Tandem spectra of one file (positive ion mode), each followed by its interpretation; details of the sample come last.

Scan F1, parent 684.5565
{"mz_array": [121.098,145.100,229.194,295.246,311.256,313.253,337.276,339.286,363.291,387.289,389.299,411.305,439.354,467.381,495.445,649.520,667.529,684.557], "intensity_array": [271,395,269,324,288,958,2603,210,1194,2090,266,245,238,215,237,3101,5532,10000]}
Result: The ion is C43H74NO5+. tR 7.4 min.
Peak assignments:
  684.557 C43H74NO5+ (precursor)
  667.529 C43H71O5+
  649.520 C43H69O4+
  387.289 C25H39O3+
  363.291 C23H39O3+
  313.253 C22H33O+
  229.194 C17H25+

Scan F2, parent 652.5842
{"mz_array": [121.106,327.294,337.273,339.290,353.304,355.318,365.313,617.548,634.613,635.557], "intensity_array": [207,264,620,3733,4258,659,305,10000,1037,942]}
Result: diacylglycerol; DG 18:1_19:1; C40H74O5; [M+NH4]+. tR 8.4 min.
Peak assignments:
  617.548 C40H73O4+
  353.304 C22H41O3+
  339.290 C21H39O3+
  337.273 C21H37O3+

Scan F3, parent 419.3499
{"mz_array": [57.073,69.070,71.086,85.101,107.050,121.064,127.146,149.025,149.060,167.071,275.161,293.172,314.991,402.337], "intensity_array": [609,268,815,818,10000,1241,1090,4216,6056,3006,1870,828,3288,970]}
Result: The ion is C27H47O3+. Likely class: Fatty Acyls. Possibly formed in the source. tR 8.3 min.
Peak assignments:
  167.071 C9H11O3+
  149.060 C9H9O2+
  121.064 C8H9O+
  107.050 C7H7O+
  85.101 C6H13+
  71.086 C5H11+

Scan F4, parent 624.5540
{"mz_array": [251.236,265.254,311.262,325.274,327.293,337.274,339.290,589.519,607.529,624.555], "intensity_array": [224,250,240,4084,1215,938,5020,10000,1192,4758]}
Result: Lipid: DG 17:1_18:1 (C38H70O5, [M+NH4]+). tR 7.9 min.
Peak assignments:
  624.555 C38H74NO5+ (precursor)
  607.529 C38H71O5+
  589.519 C38H69O4+
  339.290 C21H39O3+
  337.274 C21H37O3+
  327.293 C23H37N+•
  325.274 C20H37O3+

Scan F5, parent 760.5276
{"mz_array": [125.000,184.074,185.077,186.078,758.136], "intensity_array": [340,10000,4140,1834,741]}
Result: Level 3: PC O-36:8 | C44H74NO7P | [M+H]+. tR 6.6 min.
Peak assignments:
  184.074 C5H15NO4P+

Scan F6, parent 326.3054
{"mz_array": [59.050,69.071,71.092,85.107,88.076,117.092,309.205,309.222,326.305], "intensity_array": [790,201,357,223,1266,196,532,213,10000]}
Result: The ion is C20H40NO2+. tR 3.2 min.
Structure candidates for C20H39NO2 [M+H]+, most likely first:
  1-morpholin-4-ylhexadecan-1-one, CCCCCCCCCCCCCCCC(=O)N1CCOCC1 (30%)
  other (70%)
Peak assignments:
  326.305 C20H40NO2+ (precursor)
  88.076 C4H10NO+
  69.071 C5H9+
  59.050 C3H7O+

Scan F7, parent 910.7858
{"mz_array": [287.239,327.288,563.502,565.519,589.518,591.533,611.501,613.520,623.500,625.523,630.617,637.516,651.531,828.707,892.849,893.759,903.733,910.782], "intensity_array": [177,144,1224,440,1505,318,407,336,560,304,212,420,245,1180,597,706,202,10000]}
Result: The ion is C58H104NO6+. tR 10.4 min.
Peak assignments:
  910.782 C58H104NO6+ (precursor)
  893.759 C58H101O6+
  828.707 C52H94NO6+
  630.617 C42H80NO2+
  625.523 C41H69O4+
  613.520 C40H69O4+
  611.501 C40H67O4+
  591.533 C38H71O4+
  589.518 C38H69O4+
  565.519 C36H69O4+
  563.502 C36H67O4+
  327.288 C20H39O3+
  287.239 C20H31O+

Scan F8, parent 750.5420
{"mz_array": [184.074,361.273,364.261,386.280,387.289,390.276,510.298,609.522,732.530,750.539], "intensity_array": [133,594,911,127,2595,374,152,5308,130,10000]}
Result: Ion C43H77NO7P+; neutral C43H76NO7P, RDBE 7; structure open. tR 6.8 min.
Peak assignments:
  750.539 C43H77NO7P+ (precursor)
  390.276 C20H41NO4P+
  387.289 C25H39O3+
  364.261 C18H39NO4P+
  361.273 C23H37O3+

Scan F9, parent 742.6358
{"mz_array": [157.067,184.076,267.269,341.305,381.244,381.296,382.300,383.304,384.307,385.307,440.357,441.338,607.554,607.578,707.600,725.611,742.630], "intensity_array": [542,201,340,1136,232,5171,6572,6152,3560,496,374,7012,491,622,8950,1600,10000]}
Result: The ion is best explained as C47H84NO5+. tR 3.8 min.
Peak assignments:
  742.630 C47H84NO5+ (precursor)
  725.611 C47H81O5+
  707.600 C47H79O4+
  441.338 C29H45O3+
  341.305 C21H41O3+

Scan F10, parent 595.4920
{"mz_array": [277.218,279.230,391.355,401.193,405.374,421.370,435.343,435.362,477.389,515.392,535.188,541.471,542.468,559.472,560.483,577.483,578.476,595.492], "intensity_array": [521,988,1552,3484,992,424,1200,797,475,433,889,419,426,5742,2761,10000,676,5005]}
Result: Ion C36H67O6+, likely [M+H]+ of C36H66O6; structure open. tR 2.4 min.
Structure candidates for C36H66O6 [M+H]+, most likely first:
  CCCCCCC(O)CC=CCCCCCCC(C(=O)O)C(=CCCCCCCCCO)CCCCCCCC(=O)O (4%)
  CCCCCCC(O)CC=CCCCCCCC(C(=O)O)C(=CCC(O)CCCCCC)CCCCCCCC(=O)O (4%)
  other (92%)
Peak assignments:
  595.492 C36H67O6+ (precursor)
  577.483 C36H65O5+
  560.483 C36H64O4+•
  559.472 C36H63O4+
  421.370 C27H49O3+
  405.374 C27H49O2+
  277.218 C18H29O2+

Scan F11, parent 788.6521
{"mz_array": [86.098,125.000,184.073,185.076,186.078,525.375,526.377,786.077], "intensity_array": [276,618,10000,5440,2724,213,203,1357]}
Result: Level 3: PC O-37:1 | C45H90NO7P | [M+H]+. tR 7.1 min.
Peak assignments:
  184.073 C5H15NO4P+
  125.000 C2H6O4P+

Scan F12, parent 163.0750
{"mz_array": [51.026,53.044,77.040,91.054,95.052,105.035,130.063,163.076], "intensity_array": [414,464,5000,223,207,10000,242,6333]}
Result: The ion is C10H11O2+. Possibly formed in the source. tR 0.6 min.
Peak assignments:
  163.076 C10H11O2+ (precursor)
  105.035 C7H5O+
  77.040 C6H5+

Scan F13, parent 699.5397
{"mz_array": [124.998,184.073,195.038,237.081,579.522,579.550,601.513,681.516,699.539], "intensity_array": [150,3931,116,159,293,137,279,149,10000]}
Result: sphingomyelin; SM 34:3;O2; C39H75N2O6P; [M+H]+. tR 5.1 min.
Peak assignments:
  699.539 C39H76N2O6P+ (precursor)
  579.522 C32H72N2O4P+
  184.073 C5H15NO4P+

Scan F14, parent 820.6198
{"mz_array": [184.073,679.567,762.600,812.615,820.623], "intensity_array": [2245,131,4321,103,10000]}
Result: Level 3: PC O-40:6 | C48H86NO7P | [M+H]+. tR 7.3 min.
Peak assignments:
  820.623 C48H87NO7P+ (precursor)
  184.073 C5H15NO4P+

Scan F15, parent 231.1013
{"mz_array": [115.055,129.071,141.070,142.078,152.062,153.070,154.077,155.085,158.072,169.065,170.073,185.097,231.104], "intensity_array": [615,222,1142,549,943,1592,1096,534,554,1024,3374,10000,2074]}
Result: Ion C14H15O3+, likely [M+H]+ of C14H14O3; structure open. tR 0.4 min.
Peak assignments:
  231.104 C14H15O3+ (precursor)
  185.097 C13H13O+
  170.073 C12H10O+•
  169.065 C12H9O+
  155.085 C12H11+
  154.077 C12H10+•
  153.070 C12H9+
  141.070 C11H9+
  115.055 C9H7+

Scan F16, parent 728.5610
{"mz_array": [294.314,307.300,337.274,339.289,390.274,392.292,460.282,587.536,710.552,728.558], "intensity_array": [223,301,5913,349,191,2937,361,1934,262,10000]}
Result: [M+H]+ of PE O-36:3, C41H78NO7P. tR 7.5 min.
Peak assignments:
  728.558 C41H79NO7P+ (precursor)
  710.552 C41H77NO6P+
  460.282 C23H43NO6P+
  392.292 C20H43NO4P+
  339.289 C21H39O3+
  337.274 C21H37O3+
  307.300 C21H39O+

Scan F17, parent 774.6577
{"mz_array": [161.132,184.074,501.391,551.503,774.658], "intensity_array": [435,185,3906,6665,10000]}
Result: Ion C48H88NO6+, likely [M+NH4]+ of C48H84O6; structure open. tR 9.6 min.
Structure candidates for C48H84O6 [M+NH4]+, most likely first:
  CCCCCCCCCCCCCCCC(=O)OCC(COC(=O)CCCCCCCCCCCCCCC)OC(=O)C(C)c1ccc(CC(C)C)cc1 (30%)
  CCCCCCCCCCCCCCCC(=O)OCC(COC(=O)C(C)c1ccc(CC(C)C)cc1)OC(=O)CCCCCCCCCCCCCCC (in silico) (5%)
  other (65%)
Peak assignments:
  774.658 C48H88NO6+ (precursor)
  551.503 C35H67O4+
  161.132 C12H17+

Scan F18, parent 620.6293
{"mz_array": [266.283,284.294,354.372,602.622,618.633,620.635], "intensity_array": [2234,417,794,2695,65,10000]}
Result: The ion is C41H82NO2+. tR 8.9 min.
Structure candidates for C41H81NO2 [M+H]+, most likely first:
  CCCCCCCCCCCCCC=CC(O)C(C)NC(=O)CCCCCCCCCCCCCCCCCCCCCC (in silico) (21%)
  other (79%)
Peak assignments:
  602.622 C41H80NO+
  354.372 C23H48NO+
  284.294 C18H38NO+

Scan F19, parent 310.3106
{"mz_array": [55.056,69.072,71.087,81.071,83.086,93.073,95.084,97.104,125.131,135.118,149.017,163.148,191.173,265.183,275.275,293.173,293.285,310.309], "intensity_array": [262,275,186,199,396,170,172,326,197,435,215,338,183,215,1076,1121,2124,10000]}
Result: The ion is C20H40NO+. tR 3.7 min.
Peak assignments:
  310.309 C20H40NO+ (precursor)
  293.285 C20H37O+
  275.275 C20H35+
  163.148 C12H19+
  83.086 C6H11+
  81.071 C6H9+
  71.087 C5H11+

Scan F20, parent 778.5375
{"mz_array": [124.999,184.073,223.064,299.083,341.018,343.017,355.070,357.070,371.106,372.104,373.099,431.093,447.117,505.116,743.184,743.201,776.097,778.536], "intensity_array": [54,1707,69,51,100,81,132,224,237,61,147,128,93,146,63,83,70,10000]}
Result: PC 36:6, C44H76NO8P, [M+H]+; phosphatidylcholine by its class-specific fragments. tR 5.5 min.
Peak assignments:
  778.536 C44H77NO8P+ (precursor)
  184.073 C5H15NO4P+

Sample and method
Sample origin: Homo sapiens
This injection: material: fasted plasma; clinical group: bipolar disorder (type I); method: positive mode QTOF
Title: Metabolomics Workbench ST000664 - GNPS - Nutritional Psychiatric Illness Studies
